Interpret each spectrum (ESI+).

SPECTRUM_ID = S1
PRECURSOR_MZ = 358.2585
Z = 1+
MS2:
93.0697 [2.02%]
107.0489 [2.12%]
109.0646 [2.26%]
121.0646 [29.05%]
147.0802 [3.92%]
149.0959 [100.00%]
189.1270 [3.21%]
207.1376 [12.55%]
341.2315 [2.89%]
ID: The ion is best explained as C19H36NO5+. It comes off at 9.7 min.
Annotated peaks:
121.0646 = C8H9O+
149.0959 = C10H13O+

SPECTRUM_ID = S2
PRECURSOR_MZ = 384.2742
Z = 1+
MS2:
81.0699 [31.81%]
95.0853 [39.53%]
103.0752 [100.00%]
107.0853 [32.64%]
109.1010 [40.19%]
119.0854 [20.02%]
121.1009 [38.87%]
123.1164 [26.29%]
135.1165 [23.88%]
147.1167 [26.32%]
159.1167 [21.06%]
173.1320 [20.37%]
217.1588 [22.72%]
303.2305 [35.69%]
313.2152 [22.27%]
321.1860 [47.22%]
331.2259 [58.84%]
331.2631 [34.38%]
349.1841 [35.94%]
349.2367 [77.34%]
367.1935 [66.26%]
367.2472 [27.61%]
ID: C21H38NO5+; most likely C21H34O5 as [M+NH4]+. No structure assigned. (p = 0.99). It comes off at 9.9 min.
Annotated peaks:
81.0699 = C6H9+
95.0853 = C7H11+
103.0752 = C5H11O2+
107.0853 = C8H11+
109.1010 = C8H13+
119.0854 = C9H11+
123.1164 = C9H15+
135.1165 = C10H15+
147.1167 = C11H15+
173.1320 = C13H17+
303.2305 = C20H31O2+ loss of CH7NO3
313.2152 = C21H29O2+ loss of H9NO3
331.2259 = C21H31O3+ loss of 2 H2O + NH3
349.2367 = C21H33O4+ loss of H2O + NH3
367.2472 = C21H35O5+ loss of NH3

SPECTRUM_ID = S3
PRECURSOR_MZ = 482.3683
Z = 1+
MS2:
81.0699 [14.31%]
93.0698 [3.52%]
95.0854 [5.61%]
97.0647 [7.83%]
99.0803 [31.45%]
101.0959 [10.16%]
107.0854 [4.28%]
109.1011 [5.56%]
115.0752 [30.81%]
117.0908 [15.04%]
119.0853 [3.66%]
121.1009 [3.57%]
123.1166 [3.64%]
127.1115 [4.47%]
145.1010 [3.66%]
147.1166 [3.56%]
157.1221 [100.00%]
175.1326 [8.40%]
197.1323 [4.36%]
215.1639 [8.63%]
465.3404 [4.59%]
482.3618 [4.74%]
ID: C24H52NO8+; most likely C24H48O8 as [M+NH4]+. No structure assigned. (p = 0.93). It comes off at 9.7 min.
Annotated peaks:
81.0699 = C6H9+
95.0854 = C7H11+
97.0647 = C6H9O+
99.0803 = C6H11O+
101.0959 = C6H13O+
107.0854 = C8H11+
109.1011 = C8H13+
115.0752 = C6H11O2+
117.0908 = C6H13O2+
127.1115 = C8H15O+
157.1221 = C9H17O2+
175.1326 = C9H19O3+
197.1323 = C15H17+
215.1639 = C12H23O3+
465.3404 = C24H49O8+ loss of NH3
